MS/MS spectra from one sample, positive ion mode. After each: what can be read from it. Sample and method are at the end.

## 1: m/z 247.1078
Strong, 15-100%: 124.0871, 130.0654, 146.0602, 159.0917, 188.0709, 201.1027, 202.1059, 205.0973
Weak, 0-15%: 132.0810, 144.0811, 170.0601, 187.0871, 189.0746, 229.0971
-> C13H14N2O3, seen as [M+H]+. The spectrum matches N-Acetyltryptophan, CC(=O)NC(Cc1c[nH]c2ccccc12)C(=O)O (MSI level 2). Compound class: Organic acids and derivatives / Carboxylic acids and derivatives. Retention 2.9 min.
Peak assignments: m/z 229.0971 C13H13N2O2+ loss of H2O; m/z 205.0973 C11H13N2O2+ loss of C2H2O; m/z 201.1027 C12H13N2O+ loss of CH2O2; m/z 188.0709 C11H10NO2+ loss of C2H5NO; m/z 187.0871 C11H11N2O+ loss of C2H4O2; m/z 170.0601 C11H8NO+ loss of C2H7NO2; m/z 159.0917 C10H11N2+ tryptophan immonium; m/z 146.0602 C9H8NO+; m/z 144.0811 C10H10N+; m/z 132.0810 C9H10N+; m/z 130.0654 C9H8N+ indolylmethyl (quinolinium)

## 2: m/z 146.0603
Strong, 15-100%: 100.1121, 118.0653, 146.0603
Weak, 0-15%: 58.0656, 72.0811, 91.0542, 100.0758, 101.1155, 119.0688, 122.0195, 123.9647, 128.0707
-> Composition C9H8NO+; not identified further. Class: Indoles and derivatives. Retention 2.9 min.
Peak assignments: m/z 146.0603 C9H8NO+ (precursor); m/z 118.0653 C8H8N+ loss of CO; m/z 91.0542 C7H7+ loss of C2HNO

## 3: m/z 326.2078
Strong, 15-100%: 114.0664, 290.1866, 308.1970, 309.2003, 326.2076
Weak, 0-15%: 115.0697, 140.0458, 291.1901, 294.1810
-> Likely formula C16H27N3O4 ([M+H]+, ion C16H28N3O4+). Retention 2.9 min.
Peak assignments: m/z 326.2076 C16H28N3O4+ (precursor); m/z 308.1970 C16H26N3O3+ loss of H2O; m/z 290.1866 C16H24N3O2+ loss of 2 H2O; m/z 114.0664 C4H8N3O+

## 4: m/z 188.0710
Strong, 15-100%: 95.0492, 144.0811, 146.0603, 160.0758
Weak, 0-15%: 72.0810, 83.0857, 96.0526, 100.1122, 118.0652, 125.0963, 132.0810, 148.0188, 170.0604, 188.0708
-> Composition C11H10NO2+; not identified further. Retention 3.0 min.
Peak assignments: m/z 188.0708 C11H10NO2+ (precursor); m/z 170.0604 C11H8NO+ loss of H2O; m/z 160.0758 C10H10NO+ loss of CO; m/z 146.0603 C9H8NO+ loss of C2H2O; m/z 144.0811 C10H10N+ loss of CO2; m/z 132.0810 C9H10N+ loss of C2O2; m/z 118.0652 C8H8N+ loss of C3H2O2; m/z 95.0492 C6H7O+ loss of C5H3NO

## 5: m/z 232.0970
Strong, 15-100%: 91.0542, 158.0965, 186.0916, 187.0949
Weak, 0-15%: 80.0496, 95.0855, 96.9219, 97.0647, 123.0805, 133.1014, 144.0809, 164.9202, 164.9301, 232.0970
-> Likely formula C13H13NO3 ([M+H]+, ion C13H14NO3+). Retention 3.1 min.
Peak assignments: m/z 232.0970 C13H14NO3+ (precursor); m/z 186.0916 C12H12NO+ loss of CH2O2; m/z 158.0965 C11H12N+ loss of C2H2O3; m/z 91.0542 C7H7+

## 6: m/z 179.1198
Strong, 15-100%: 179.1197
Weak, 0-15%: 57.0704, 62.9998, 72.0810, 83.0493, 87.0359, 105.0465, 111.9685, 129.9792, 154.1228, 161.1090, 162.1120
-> Likely formula C8H19O2P ([M+H]+, ion C8H20O2P+). Retention 3.2 min.
Ranked candidates for C8H19O2P [M+H]+: Dibutylphosphinic acid, CCCCP(=O)(O)CCCC (0.15); 2-[butyl(2-hydroxyethyl)phosphanyl]ethanol, CCCCP(CCO)CCO (0.04); something else (0.81)

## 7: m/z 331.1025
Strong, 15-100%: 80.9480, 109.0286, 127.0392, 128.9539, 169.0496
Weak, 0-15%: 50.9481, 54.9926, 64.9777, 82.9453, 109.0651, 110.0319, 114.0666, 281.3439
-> Composition C14H19O9+; not identified further. Retention 4.0 min.
Peak assignments: m/z 169.0496 C8H9O4+; m/z 127.0392 C6H7O3+; m/z 109.0651 C7H9O+; m/z 109.0286 C6H5O2+

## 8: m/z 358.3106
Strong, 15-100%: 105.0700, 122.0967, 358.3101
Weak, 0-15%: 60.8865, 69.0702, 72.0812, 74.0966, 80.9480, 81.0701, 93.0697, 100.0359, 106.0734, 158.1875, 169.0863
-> Likely formula C24H39NO ([M+H]+, ion C24H40NO+). Retention 6.9 min.
Peak assignments: m/z 358.3101 C24H40NO+ (precursor); m/z 122.0967 C8H12N+; m/z 105.0700 C8H9+; m/z 93.0697 C7H9+; m/z 81.0701 C6H9+; m/z 74.0966 C4H12N+; m/z 72.0812 C4H10N+; m/z 69.0702 C5H9+

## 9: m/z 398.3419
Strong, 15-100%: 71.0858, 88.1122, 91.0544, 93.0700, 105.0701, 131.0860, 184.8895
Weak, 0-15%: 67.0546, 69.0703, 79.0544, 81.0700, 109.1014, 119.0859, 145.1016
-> C27H43NO, [M+H]+: *NCCCCC with * = one 22:6 acyl chain or an isomer (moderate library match). Retention 7.0 min.
Peak assignments: m/z 145.1016 C11H13+; m/z 131.0860 C10H11+; m/z 119.0859 C9H11+; m/z 109.1014 C8H13+; m/z 105.0701 C8H9+; m/z 93.0700 C7H9+; m/z 91.0544 C7H7+; m/z 88.1122 C5H14N+; m/z 81.0700 C6H9+; m/z 79.0544 C6H7+; m/z 71.0858 C5H11+; m/z 69.0703 C5H9+; m/z 67.0546 C5H7+

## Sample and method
Organism or sample type: Mus musculus
Instrument: Q Exactive
This injection: blank or medium control
Material: feces
Project: Mono-Colonized GF Reporter Mice
